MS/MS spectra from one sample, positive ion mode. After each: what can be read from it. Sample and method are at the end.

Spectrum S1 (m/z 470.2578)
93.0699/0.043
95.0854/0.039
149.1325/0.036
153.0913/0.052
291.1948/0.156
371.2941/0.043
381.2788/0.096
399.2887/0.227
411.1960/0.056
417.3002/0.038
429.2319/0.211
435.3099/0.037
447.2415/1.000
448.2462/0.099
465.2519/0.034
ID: Unknown. RT = 5.3 min

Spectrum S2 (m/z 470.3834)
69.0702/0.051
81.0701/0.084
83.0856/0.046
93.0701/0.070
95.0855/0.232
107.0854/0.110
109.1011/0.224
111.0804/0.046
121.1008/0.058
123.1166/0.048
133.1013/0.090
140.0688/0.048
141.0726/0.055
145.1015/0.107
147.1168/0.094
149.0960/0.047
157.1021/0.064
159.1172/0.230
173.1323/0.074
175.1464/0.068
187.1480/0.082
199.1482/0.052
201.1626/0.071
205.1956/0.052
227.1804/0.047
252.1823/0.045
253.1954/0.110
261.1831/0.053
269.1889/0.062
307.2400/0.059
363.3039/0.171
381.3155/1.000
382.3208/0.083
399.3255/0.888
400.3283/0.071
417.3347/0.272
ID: Likely formula C27H48O5 ([M+NH4]+, ion C27H52NO5+). Likely class: Steroids and steroid derivatives. Estimated probability 0.96. RT = 5.1 min.
Structure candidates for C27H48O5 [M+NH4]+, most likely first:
5beta-Bufol, CC(CCCC(C)(O)CO)C1CCC2C3C(O)CC4CC(O)CCC4(C)C3CC(O)C12C (14%)
5b-Cholestane-3a,7a,12a,24,25-pentol, CC(CCC(O)C(C)(C)O)C1CCC2C3C(O)CC4CC(O)CCC4(C)C3CC(O)C12C (8%)
5b-Cholestane-3a,7a,12a,23R,25-pentol, CC(CC(O)CC(C)(C)O)C1CCC2C3C(O)CC4CC(O)CCC4(C)C3CC(O)C12C (5%)
5beta-cholestane-3alpha,7alpha,12alpha,24,26-pentol, CC(CO)C(O)CCC(C)C1CCC2C3C(O)CC4CC(O)CCC4(C)C3CC(O)C12C (4%)
not listed (69%)
Peak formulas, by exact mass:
69.0702: C5H9+
81.0701: C6H9+
83.0856: C6H11+
93.0701: C7H9+
95.0855: C7H11+
107.0854: C8H11+
109.1011: C8H13+
111.0804: C7H11O+
121.1008: C9H13+
123.1166: C9H15+
133.1013: C10H13+
145.1015: C11H13+
147.1168: C11H15+
149.0960: C10H13O+
157.1021: C12H13+
159.1172: C12H15+
173.1323: C13H17+
187.1480: C14H19+
199.1482: C15H19+
205.1956: C15H25+
227.1804: C17H23+
253.1954: C19H25+
381.3155: C27H41O+ (loss of H11NO4)
399.3255: C27H43O2+ (loss of H9NO3)
417.3347: C27H45O3+ (loss of 2 H2O + NH3)

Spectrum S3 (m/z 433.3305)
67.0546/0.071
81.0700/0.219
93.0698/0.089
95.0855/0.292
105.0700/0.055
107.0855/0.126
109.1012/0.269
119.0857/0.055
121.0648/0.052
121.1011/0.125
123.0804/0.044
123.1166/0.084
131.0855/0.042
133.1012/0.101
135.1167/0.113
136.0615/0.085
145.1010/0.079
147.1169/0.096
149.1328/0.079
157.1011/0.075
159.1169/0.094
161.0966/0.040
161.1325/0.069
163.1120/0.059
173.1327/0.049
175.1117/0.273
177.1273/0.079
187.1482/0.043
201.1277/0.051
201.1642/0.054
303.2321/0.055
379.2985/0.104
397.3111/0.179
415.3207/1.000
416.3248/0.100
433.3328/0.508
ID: Level 3: related to the [M+H-H2O]+ ion of Deoxycholic acid, CC(CCC(=O)O)C1CCC2C3CCC4CC(O)CCC4(C)C3CC(O)C12C, with +C3H6O (+58.0419 Da). 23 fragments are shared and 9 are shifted. That gives C27H45O4+. Treat the relationship as a lead only. RT = 5.1 min.
Peak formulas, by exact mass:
67.0546: C5H7+
81.0700: C6H9+
93.0698: C7H9+
95.0855: C7H11+
105.0700: C8H9+
107.0855: C8H11+
109.1012: C8H13+
119.0857: C9H11+
121.1011: C9H13+
123.1166: C9H15+
131.0855: C10H11+
133.1012: C10H13+
135.1167: C10H15+
145.1010: C11H13+
147.1169: C11H15+
149.1328: C11H17+
157.1011: C12H13+
159.1169: C12H15+
161.1325: C12H17+
163.1120: C11H15O+
173.1327: C13H17+
177.1273: C12H17O+
187.1482: C14H19+
201.1277: C14H17O+
201.1642: C15H21+
379.2985: C27H39O+ (loss of 3 H2O)
397.3111: C27H41O2+ (loss of 2 H2O)
415.3207: C27H43O3+ (loss of H2O)
433.3328: C27H45O4+ precursor

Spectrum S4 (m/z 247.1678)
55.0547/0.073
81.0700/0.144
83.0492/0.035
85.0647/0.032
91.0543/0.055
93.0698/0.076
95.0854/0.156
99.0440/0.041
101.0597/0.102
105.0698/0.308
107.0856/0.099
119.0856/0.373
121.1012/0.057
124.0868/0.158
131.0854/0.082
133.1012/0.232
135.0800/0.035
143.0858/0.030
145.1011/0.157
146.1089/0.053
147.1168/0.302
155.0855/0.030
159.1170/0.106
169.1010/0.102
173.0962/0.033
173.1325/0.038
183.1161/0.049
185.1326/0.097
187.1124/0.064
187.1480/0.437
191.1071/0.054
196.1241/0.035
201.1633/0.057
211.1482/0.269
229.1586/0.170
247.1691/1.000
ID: The ion is C16H23O2+. Estimated probability 1.00. RT = 5.1 min.
Peak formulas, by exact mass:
55.0547: C4H7+ (loss of C12H16O2)
81.0700: C6H9+ (loss of C10H14O2)
83.0492: C5H7O+ (loss of C11H16O)
85.0647: C5H9O+ (loss of C11H14O)
91.0543: C7H7+ (loss of C9H16O2)
93.0698: C7H9+ (loss of C9H14O2)
95.0854: C7H11+ (loss of C9H12O2)
99.0440: C5H7O2+ (loss of C11H16)
101.0597: C5H9O2+ (loss of C11H14)
105.0698: C8H9+ (loss of C8H14O2)
107.0856: C8H11+ (loss of C8H12O2)
119.0856: C9H11+ (loss of C7H12O2)
121.1012: C9H13+ (loss of C7H10O2)
131.0854: C10H11+ (loss of C6H12O2)
133.1012: C10H13+ (loss of C6H10O2)
135.0800: C9H11O+ (loss of C7H12O)
143.0858: C11H11+ (loss of C5H12O2)
145.1011: C11H13+ (loss of C5H10O2)
146.1089: C11H14+•
147.1168: C11H15+ (loss of C5H8O2)
159.1170: C12H15+ (loss of C4H8O2)
169.1010: C13H13+ (loss of C3H10O2)
173.0962: C12H13O+ (loss of C4H10O)
173.1325: C13H17+ (loss of C3H6O2)
183.1161: C14H15+ (loss of C2H8O2)
185.1326: C14H17+ (loss of C2H6O2)
187.1124: C13H15O+ (loss of C3H8O)
187.1480: C14H19+ (loss of C2H4O2)
191.1071: C12H15O2+ (loss of C4H8)
201.1633: C15H21+ (loss of CH2O2)
211.1482: C16H19+ (loss of 2 H2O)
229.1586: C16H21O+ (loss of H2O)
247.1691: C16H23O2+ precursor

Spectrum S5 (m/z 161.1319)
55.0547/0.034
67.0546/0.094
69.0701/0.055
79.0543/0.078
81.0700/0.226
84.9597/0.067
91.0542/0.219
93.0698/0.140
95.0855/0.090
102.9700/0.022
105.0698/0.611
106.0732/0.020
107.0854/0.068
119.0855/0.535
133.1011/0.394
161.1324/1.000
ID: The ion is C12H17+. Estimated probability 0.99. RT = 5.1 min.
Peak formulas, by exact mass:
55.0547: C4H7+ (loss of C8H10)
67.0546: C5H7+ (loss of C7H10)
69.0701: C5H9+ (loss of C7H8)
79.0543: C6H7+ (loss of C6H10)
81.0700: C6H9+ (loss of C6H8)
91.0542: C7H7+ (loss of C5H10)
93.0698: C7H9+ (loss of C5H8)
95.0855: C7H11+ (loss of C5H6)
105.0698: C8H9+ (loss of C4H8)
107.0854: C8H11+ (loss of C4H6)
119.0855: C9H11+ (loss of C3H6)
133.1011: C10H13+ (loss of C2H4)
161.1324: C12H17+ precursor

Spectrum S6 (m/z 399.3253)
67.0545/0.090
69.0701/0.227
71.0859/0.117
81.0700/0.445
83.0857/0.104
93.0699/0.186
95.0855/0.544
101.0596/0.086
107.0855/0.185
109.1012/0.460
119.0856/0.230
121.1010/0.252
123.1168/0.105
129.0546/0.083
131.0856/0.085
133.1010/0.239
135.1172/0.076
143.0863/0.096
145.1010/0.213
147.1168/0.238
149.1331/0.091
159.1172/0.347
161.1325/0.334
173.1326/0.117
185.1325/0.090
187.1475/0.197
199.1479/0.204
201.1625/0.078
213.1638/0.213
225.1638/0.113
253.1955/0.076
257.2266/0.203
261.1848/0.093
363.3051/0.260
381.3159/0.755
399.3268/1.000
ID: The ion is C27H43O2+. Likely class: Steroids and steroid derivatives. Estimated probability 1.00. Co-elutes with S2, which gives this ion as a fragment: possibly formed in the source. RT = 5.1 min.
Peak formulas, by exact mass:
67.0545: C5H7+
69.0701: C5H9+
71.0859: C5H11+
81.0700: C6H9+
83.0857: C6H11+
93.0699: C7H9+
95.0855: C7H11+
101.0596: C5H9O2+
107.0855: C8H11+
109.1012: C8H13+
119.0856: C9H11+
121.1010: C9H13+
123.1168: C9H15+
131.0856: C10H11+
133.1010: C10H13+
135.1172: C10H15+
143.0863: C11H11+
145.1010: C11H13+
147.1168: C11H15+
149.1331: C11H17+
159.1172: C12H15+
161.1325: C12H17+
173.1326: C13H17+
185.1325: C14H17+
187.1475: C14H19+
199.1479: C15H19+
213.1638: C16H21+ (loss of C11H22O2)
225.1638: C17H21+ (loss of C10H22O2)
253.1955: C19H25+ (loss of C8H18O2)
257.2266: C19H29+ (loss of C8H14O2)
261.1848: C17H25O2+ (loss of C10H18)
363.3051: C27H39+ (loss of 2 H2O)
381.3159: C27H41O+ (loss of H2O)
399.3268: C27H43O2+ precursor

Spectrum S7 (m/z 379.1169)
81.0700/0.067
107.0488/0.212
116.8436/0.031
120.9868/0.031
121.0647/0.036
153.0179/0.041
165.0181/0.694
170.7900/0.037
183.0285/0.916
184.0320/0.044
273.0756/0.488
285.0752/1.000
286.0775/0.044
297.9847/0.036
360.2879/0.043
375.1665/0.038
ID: Likely formula C22H18O6 ([M+H]+, ion C22H19O6+). Likely class: Diarylheptanoids. Estimated probability 0.99. RT = 5.2 min.
Structure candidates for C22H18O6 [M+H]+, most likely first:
Phelligrin A, O=C1CC(c2ccc(O)cc2)Oc2cc(O)c(Cc3ccccc3O)c(O)c21 (13%)
O=C1CC(c2ccc(O)cc2)Oc2c(Cc3ccccc3O)c(O)cc(O)c21 (in silico) (4%)
not listed (83%)
Peak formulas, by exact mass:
81.0700: C6H9+
107.0488: C7H7O+
153.0179: C7H5O4+
165.0181: C8H5O4+
183.0285: C8H7O5+ (loss of C14H12O)
273.0756: C15H13O5+ (loss of C7H6O)
285.0752: C16H13O5+ (loss of C6H6O)

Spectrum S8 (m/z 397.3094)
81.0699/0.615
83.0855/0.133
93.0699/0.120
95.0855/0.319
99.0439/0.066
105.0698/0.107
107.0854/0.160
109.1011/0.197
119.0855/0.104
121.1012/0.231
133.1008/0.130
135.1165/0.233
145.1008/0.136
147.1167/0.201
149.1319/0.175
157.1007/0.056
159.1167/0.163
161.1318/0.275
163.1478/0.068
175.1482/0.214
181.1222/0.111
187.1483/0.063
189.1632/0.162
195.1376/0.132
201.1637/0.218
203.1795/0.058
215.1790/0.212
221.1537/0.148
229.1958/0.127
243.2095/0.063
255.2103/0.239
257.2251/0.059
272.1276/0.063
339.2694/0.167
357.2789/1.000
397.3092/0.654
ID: The ion is C27H41O2+. Likely class: Steroids and steroid derivatives. Estimated probability 1.00. RT = 5.1 min.
Peak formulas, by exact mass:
81.0699: C6H9+
83.0855: C6H11+
93.0699: C7H9+
95.0855: C7H11+
99.0439: C5H7O2+
105.0698: C8H9+
107.0854: C8H11+
109.1011: C8H13+
119.0855: C9H11+
121.1012: C9H13+
133.1008: C10H13+
135.1165: C10H15+
145.1008: C11H13+
147.1167: C11H15+
149.1319: C11H17+
157.1007: C12H13+
159.1167: C12H15+
161.1318: C12H17+
163.1478: C12H19+
175.1482: C13H19+
181.1222: C11H17O2+
187.1483: C14H19+
189.1632: C14H21+
195.1376: C12H19O2+
201.1637: C15H21+ (loss of C12H20O2)
203.1795: C15H23+ (loss of C12H18O2)
215.1790: C16H23+ (loss of C11H18O2)
221.1537: C14H21O2+ (loss of C13H20)
229.1958: C17H25+ (loss of C10H16O2)
243.2095: C18H27+ (loss of C9H14O2)
255.2103: C19H27+ (loss of C8H14O2)
257.2251: C19H29+ (loss of C8H12O2)
339.2694: C24H35O+ (loss of C3H6O)
357.2789: C24H37O2+ (loss of C3H4)
397.3092: C27H41O2+ precursor

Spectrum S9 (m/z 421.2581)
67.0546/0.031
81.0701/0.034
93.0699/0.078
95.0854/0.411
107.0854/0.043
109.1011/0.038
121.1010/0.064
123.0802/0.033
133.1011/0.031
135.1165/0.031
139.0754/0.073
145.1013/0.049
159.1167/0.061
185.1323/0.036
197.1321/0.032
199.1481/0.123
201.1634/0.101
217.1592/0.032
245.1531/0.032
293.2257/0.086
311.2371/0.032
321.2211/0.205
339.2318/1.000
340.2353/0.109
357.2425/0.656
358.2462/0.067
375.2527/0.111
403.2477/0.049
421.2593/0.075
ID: The ion is C24H37O6+. Likely class: Steroids and steroid derivatives. Estimated probability 1.00. RT = 5.0 min.
Peak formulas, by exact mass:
93.0699: C7H9+
95.0854: C7H11+
107.0854: C8H11+
121.1010: C9H13+
139.0754: C8H11O2+
145.1013: C11H13+
159.1167: C12H15+
199.1481: C15H19+
201.1634: C15H21+
293.2257: C22H29+ (loss of C2H8O6)
321.2211: C23H29O+ (loss of CH8O5)
339.2318: C23H31O2+ (loss of CH6O4)
357.2425: C23H33O3+ (loss of CH2O2 + H2O)
375.2527: C23H35O4+ (loss of CH2O2)
403.2477: C24H35O5+ (loss of H2O)
421.2593: C24H37O6+ precursor

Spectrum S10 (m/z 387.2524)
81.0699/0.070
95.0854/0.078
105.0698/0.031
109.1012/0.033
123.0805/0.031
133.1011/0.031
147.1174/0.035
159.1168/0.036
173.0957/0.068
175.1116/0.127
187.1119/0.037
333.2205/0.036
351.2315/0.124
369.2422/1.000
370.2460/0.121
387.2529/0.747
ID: Level 3: related to the [M+H-H2O]+ ion of 12-Ketolithocholic acid, CC(CCC(=O)O)C1CCC2C3CCC4CC(O)CCC4(C)C3CC(=O)C12C, with +O -H2 (+13.9793 Da). (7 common, 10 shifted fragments) Ion formula C24H35O4+. The scaffold is a hypothesis. RT = 5.0 min.
Peak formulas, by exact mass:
81.0699: C6H9+
95.0854: C7H11+
109.1012: C8H13+
123.0805: C8H11O+
133.1011: C10H13+
147.1174: C11H15+
159.1168: C12H15+
173.0957: C12H13O+
175.1116: C12H15O+
187.1119: C13H15O+
333.2205: C24H29O+ (loss of 3 H2O)
351.2315: C24H31O2+ (loss of 2 H2O)
369.2422: C24H33O3+ (loss of H2O)
387.2529: C24H35O4+ precursor

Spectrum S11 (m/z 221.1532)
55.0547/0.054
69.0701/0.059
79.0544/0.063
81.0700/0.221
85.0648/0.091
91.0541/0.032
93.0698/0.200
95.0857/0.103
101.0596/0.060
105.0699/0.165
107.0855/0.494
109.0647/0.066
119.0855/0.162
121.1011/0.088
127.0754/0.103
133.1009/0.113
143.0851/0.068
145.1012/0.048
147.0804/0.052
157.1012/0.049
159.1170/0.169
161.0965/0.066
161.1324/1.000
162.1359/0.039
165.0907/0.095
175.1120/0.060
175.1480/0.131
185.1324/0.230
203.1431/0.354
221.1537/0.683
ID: The ion is C14H21O2+. Estimated probability 1.00. RT = 5.1 min.
Peak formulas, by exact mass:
55.0547: C4H7+ (loss of C10H14O2)
69.0701: C5H9+ (loss of C9H12O2)
79.0544: C6H7+ (loss of C8H14O2)
81.0700: C6H9+ (loss of C8H12O2)
85.0648: C5H9O+ (loss of C9H12O)
93.0698: C7H9+ (loss of C7H12O2)
95.0857: C7H11+ (loss of C7H10O2)
101.0596: C5H9O2+ (loss of C9H12)
105.0699: C8H9+ (loss of C6H12O2)
107.0855: C8H11+ (loss of C6H10O2)
109.0647: C7H9O+ (loss of C7H12O)
119.0855: C9H11+ (loss of C5H10O2)
121.1011: C9H13+ (loss of C5H8O2)
127.0754: C7H11O2+ (loss of C7H10)
133.1009: C10H13+ (loss of C4H8O2)
143.0851: C11H11+ (loss of C3H10O2)
145.1012: C11H13+ (loss of C3H8O2)
147.0804: C10H11O+ (loss of C4H10O)
157.1012: C12H13+ (loss of C2H8O2)
159.1170: C12H15+ (loss of C2H6O2)
161.0965: C11H13O+ (loss of C3H8O)
161.1324: C12H17+ (loss of C2H4O2)
165.0907: C10H13O2+ (loss of C4H8)
175.1120: C12H15O+ (loss of C2H6O)
175.1480: C13H19+ (loss of CH2O2)
185.1324: C14H17+ (loss of 2 H2O)
203.1431: C14H19O+ (loss of H2O)
221.1537: C14H21O2+ precursor

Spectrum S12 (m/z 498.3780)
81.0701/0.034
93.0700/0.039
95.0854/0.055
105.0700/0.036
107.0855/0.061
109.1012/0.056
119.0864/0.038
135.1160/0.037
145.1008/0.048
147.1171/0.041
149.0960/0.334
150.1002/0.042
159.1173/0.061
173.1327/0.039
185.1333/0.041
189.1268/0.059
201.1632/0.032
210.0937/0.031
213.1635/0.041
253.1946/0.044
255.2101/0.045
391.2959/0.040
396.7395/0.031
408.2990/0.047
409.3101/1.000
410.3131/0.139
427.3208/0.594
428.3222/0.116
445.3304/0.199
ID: Likely formula C28H48O6 ([M+NH4]+, ion C28H52NO6+). Likely class: Steroids and steroid derivatives. Estimated probability 0.97. RT = 5.1 min.
Structure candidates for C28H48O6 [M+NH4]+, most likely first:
CC(C)C(CCC(C)C1CCC2C3C(O)CC4CC(O)C(O)CC4(C)C3CC(O)C12C)C(=O)O (6%)
CC(CCC(C)(O)C(C)C(=O)O)C1CCC2C3C(O)CC4CC(O)CCC4(C)C3CC(O)C12C (4%)
not listed (90%)
Peak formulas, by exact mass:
95.0854: C7H11+
107.0855: C8H11+
109.1012: C8H13+
145.1008: C11H13+
147.1171: C11H15+
149.0960: C10H13O+
159.1173: C12H15+
185.1333: C14H17+
189.1268: C13H17O+
213.1635: C16H21+
253.1946: C19H25+
255.2101: C19H27+
409.3101: C28H41O2+ (loss of H11NO4)
427.3208: C28H43O3+ (loss of H9NO3)
445.3304: C28H45O4+ (loss of 2 H2O + NH3)

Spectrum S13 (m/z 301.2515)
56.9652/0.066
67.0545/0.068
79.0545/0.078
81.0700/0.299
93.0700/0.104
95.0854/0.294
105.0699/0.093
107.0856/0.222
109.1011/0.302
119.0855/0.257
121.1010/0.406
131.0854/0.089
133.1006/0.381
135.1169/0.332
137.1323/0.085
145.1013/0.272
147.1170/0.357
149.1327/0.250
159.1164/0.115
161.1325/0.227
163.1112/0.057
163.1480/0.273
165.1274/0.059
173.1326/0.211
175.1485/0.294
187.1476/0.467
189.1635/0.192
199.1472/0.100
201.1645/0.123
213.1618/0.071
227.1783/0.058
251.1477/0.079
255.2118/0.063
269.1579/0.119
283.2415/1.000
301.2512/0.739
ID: The ion is C21H33O+. Likely class: Steroids and steroid derivatives. Estimated probability 1.00. RT = 5.1 min.
Peak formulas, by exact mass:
67.0545: C5H7+
79.0545: C6H7+
81.0700: C6H9+
93.0700: C7H9+
95.0854: C7H11+
105.0699: C8H9+ (loss of C13H24O)
107.0856: C8H11+ (loss of C13H22O)
109.1011: C8H13+ (loss of C13H20O)
119.0855: C9H11+ (loss of C12H22O)
121.1010: C9H13+ (loss of C12H20O)
131.0854: C10H11+ (loss of C11H22O)
133.1006: C10H13+ (loss of C11H20O)
135.1169: C10H15+ (loss of C11H18O)
137.1323: C10H17+ (loss of C11H16O)
145.1013: C11H13+ (loss of C10H20O)
147.1170: C11H15+ (loss of C10H18O)
149.1327: C11H17+ (loss of C10H16O)
159.1164: C12H15+ (loss of C9H18O)
161.1325: C12H17+ (loss of C9H16O)
163.1112: C11H15O+ (loss of C10H18)
163.1480: C12H19+ (loss of C9H14O)
165.1274: C11H17O+ (loss of C10H16)
173.1326: C13H17+ (loss of C8H16O)
175.1485: C13H19+ (loss of C8H14O)
187.1476: C14H19+ (loss of C7H14O)
189.1635: C14H21+ (loss of C7H12O)
199.1472: C15H19+ (loss of C6H14O)
201.1645: C15H21+ (loss of C6H12O)
227.1783: C17H23+ (loss of C4H10O)
255.2118: C19H27+ (loss of C2H6O)
283.2415: C21H31+ (loss of H2O)
301.2512: C21H33O+ precursor

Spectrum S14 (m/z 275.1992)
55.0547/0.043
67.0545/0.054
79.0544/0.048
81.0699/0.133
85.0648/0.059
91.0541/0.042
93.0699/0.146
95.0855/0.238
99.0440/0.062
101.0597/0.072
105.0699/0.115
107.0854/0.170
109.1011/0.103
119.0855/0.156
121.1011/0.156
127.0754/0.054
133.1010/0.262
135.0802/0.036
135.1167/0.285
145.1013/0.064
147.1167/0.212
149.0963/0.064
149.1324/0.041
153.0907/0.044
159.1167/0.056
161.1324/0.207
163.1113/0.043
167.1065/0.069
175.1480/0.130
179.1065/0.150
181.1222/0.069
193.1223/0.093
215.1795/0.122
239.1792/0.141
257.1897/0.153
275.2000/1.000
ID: The ion is C18H27O2+. Estimated probability 1.00. RT = 5.1 min.
Peak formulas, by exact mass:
55.0547: C4H7+
67.0545: C5H7+
79.0544: C6H7+ (loss of C12H20O2)
81.0699: C6H9+ (loss of C12H18O2)
85.0648: C5H9O+ (loss of C13H18O)
91.0541: C7H7+ (loss of C11H20O2)
93.0699: C7H9+ (loss of C11H18O2)
95.0855: C7H11+ (loss of C11H16O2)
99.0440: C5H7O2+ (loss of C13H20)
101.0597: C5H9O2+ (loss of C13H18)
105.0699: C8H9+ (loss of C10H18O2)
107.0854: C8H11+ (loss of C10H16O2)
109.1011: C8H13+ (loss of C10H14O2)
119.0855: C9H11+ (loss of C9H16O2)
121.1011: C9H13+ (loss of C9H14O2)
127.0754: C7H11O2+ (loss of C11H16)
133.1010: C10H13+ (loss of C8H14O2)
135.0802: C9H11O+ (loss of C9H16O)
135.1167: C10H15+ (loss of C8H12O2)
145.1013: C11H13+ (loss of C7H14O2)
147.1167: C11H15+ (loss of C7H12O2)
149.0963: C10H13O+ (loss of C8H14O)
149.1324: C11H17+ (loss of C7H10O2)
153.0907: C9H13O2+ (loss of C9H14)
159.1167: C12H15+ (loss of C6H12O2)
161.1324: C12H17+ (loss of C6H10O2)
163.1113: C11H15O+ (loss of C7H12O)
167.1065: C10H15O2+ (loss of C8H12)
175.1480: C13H19+ (loss of C5H8O2)
179.1065: C11H15O2+ (loss of C7H12)
181.1222: C11H17O2+ (loss of C7H10)
193.1223: C12H17O2+ (loss of C6H10)
215.1795: C16H23+ (loss of C2H4O2)
239.1792: C18H23+ (loss of 2 H2O)
257.1897: C18H25O+ (loss of H2O)
275.2000: C18H27O2+ precursor

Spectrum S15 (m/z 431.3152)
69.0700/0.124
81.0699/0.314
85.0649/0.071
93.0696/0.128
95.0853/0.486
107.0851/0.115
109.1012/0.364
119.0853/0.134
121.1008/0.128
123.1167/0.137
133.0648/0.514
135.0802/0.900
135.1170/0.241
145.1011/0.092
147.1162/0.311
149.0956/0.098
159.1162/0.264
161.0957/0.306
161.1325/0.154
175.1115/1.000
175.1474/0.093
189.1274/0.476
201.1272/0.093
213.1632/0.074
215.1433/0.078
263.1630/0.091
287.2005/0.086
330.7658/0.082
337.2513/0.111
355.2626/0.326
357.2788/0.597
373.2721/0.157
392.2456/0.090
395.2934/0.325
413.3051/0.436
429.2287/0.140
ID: The ion is C27H43O4+. Likely class: Steroids and steroid derivatives. Estimated probability 0.99. RT = 5.4 min.
Peak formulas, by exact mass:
69.0700: C5H9+
81.0699: C6H9+
85.0649: C5H9O+
93.0696: C7H9+
95.0853: C7H11+
107.0851: C8H11+
109.1012: C8H13+
119.0853: C9H11+
121.1008: C9H13+
123.1167: C9H15+
133.0648: C9H9O+
135.0802: C9H11O+
135.1170: C10H15+
145.1011: C11H13+
147.1162: C11H15+
149.0956: C10H13O+
159.1162: C12H15+
161.0957: C11H13O+
161.1325: C12H17+
175.1115: C12H15O+
175.1474: C13H19+
189.1274: C13H17O+
201.1272: C14H17O+
213.1632: C16H21+
215.1433: C15H19O+
263.1630: C16H23O3+ (loss of C11H20O)
287.2005: C19H27O2+ (loss of C8H16O2)
337.2513: C24H33O+ (loss of C3H10O3)
355.2626: C24H35O2+ (loss of C3H8O2)
357.2788: C24H37O2+ (loss of C3H6O2)
373.2721: C24H37O3+ (loss of C3H6O)
395.2934: C27H39O2+ (loss of 2 H2O)
413.3051: C27H41O3+ (loss of H2O)

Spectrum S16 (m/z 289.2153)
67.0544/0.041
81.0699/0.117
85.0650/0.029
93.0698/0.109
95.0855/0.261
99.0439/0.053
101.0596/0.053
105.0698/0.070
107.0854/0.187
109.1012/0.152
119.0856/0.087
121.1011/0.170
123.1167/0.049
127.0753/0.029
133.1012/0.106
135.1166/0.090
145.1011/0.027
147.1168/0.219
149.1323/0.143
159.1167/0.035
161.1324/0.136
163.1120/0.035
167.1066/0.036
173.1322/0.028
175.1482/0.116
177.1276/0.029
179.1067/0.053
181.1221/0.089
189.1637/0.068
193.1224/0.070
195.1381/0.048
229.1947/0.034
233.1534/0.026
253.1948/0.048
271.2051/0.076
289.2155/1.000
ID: The ion is C19H29O2+. Estimated probability 1.00. RT = 5.1 min.
Peak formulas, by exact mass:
67.0544: C5H7+
81.0699: C6H9+
85.0650: C5H9O+
93.0698: C7H9+ (loss of C12H20O2)
95.0855: C7H11+ (loss of C12H18O2)
99.0439: C5H7O2+ (loss of C14H22)
101.0596: C5H9O2+ (loss of C14H20)
105.0698: C8H9+ (loss of C11H20O2)
107.0854: C8H11+ (loss of C11H18O2)
109.1012: C8H13+ (loss of C11H16O2)
119.0856: C9H11+ (loss of C10H18O2)
121.1011: C9H13+ (loss of C10H16O2)
123.1167: C9H15+ (loss of C10H14O2)
127.0753: C7H11O2+ (loss of C12H18)
133.1012: C10H13+ (loss of C9H16O2)
135.1166: C10H15+ (loss of C9H14O2)
145.1011: C11H13+ (loss of C8H16O2)
147.1168: C11H15+ (loss of C8H14O2)
149.1323: C11H17+ (loss of C8H12O2)
159.1167: C12H15+ (loss of C7H14O2)
161.1324: C12H17+ (loss of C7H12O2)
163.1120: C11H15O+ (loss of C8H14O)
167.1066: C10H15O2+ (loss of C9H14)
173.1322: C13H17+ (loss of C6H12O2)
175.1482: C13H19+ (loss of C6H10O2)
177.1276: C12H17O+ (loss of C7H12O)
179.1067: C11H15O2+ (loss of C8H14)
181.1221: C11H17O2+ (loss of C8H12)
189.1637: C14H21+ (loss of C5H8O2)
193.1224: C12H17O2+ (loss of C7H12)
195.1381: C12H19O2+ (loss of C7H10)
229.1947: C17H25+ (loss of C2H4O2)
233.1534: C15H21O2+ (loss of C4H8)
253.1948: C19H25+ (loss of 2 H2O)
271.2051: C19H27O+ (loss of H2O)
289.2155: C19H29O2+ precursor

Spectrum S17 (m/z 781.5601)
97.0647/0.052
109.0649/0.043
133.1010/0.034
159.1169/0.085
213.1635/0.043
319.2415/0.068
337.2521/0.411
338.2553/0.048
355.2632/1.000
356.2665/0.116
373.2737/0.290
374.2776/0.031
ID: The ion is C48H77O8+. Likely class: Steroids and steroid derivatives. Estimated probability 1.00. RT = 5.3 min.
Structure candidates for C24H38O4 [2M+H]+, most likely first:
12alpha-hydroxy-3-oxo-5beta-cholan-24-oate, CC(CCC(=O)O)C1CCC2C3CCC4CC(=O)CCC4(C)C3CC(O)C12C (30%)
7alpha-hydroxy-3-oxo-5beta-cholan-24-oate, CC(CCC(=O)O)C1CCC2C3C(O)CC4CC(=O)CCC4(C)C3CCC12C (21%)
6beta-Hydroxy-3-oxo-5beta-cholan-24-oic Acid, CC(CCC(=O)O)C1CCC2C3CC(O)C4CC(=O)CCC4(C)C3CCC12C (5%)
not listed (44%)
Peak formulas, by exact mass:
97.0647: C6H9O+
109.0649: C7H9O+
159.1169: C12H15+
213.1635: C16H21+
319.2415: C24H31+
337.2521: C24H33O+
355.2632: C24H35O2+
373.2737: C24H37O3+

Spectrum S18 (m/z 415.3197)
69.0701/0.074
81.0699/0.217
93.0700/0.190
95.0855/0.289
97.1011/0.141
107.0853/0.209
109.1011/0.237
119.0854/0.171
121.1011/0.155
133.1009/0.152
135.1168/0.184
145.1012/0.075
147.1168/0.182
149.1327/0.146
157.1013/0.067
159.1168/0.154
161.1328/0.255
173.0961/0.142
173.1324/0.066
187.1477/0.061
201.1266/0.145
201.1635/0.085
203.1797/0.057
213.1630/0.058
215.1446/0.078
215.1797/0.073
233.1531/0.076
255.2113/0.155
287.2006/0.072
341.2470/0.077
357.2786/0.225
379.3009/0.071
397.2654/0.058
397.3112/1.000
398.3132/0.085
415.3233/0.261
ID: Level 3: related to the [M+H]+ ion of 3-hydroxy-5-cholestenoic acid, CC(CCCC(C)C1CCC2C3CC=C4CC(O)CCC4(C)C3CCC12C)C(=O)O, with -H2 (-2.0157 Da). 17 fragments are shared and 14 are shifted. Likely C27H42O3, observed as [M+H]+. Treat the relationship as a lead only. RT = 5.1 min.
Peak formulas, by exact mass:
81.0699: C6H9+
93.0700: C7H9+
95.0855: C7H11+
97.1011: C7H13+
107.0853: C8H11+
109.1011: C8H13+
119.0854: C9H11+
121.1011: C9H13+
133.1009: C10H13+
135.1168: C10H15+
145.1012: C11H13+
147.1168: C11H15+
149.1327: C11H17+
157.1013: C12H13+
159.1168: C12H15+
161.1328: C12H17+
173.1324: C13H17+
187.1477: C14H19+
201.1635: C15H21+
203.1797: C15H23+
213.1630: C16H21+
215.1797: C16H23+
233.1531: C15H21O2+ (loss of C12H22O)
255.2113: C19H27+ (loss of C8H16O3)
287.2006: C19H27O2+ (loss of C8H16O)
379.3009: C27H39O+ (loss of 2 H2O)
397.3112: C27H41O2+ (loss of H2O)
415.3233: C27H43O3+ precursor

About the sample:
Source: Rattus norvegicus
Mass spectrometer: maXis
Method: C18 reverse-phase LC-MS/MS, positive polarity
Material: feces
Study: MJ2.1 Metaboloties - C18-LC-MS/MS - Positive polarity
Keywords: MJ2.1 metabolites
Repository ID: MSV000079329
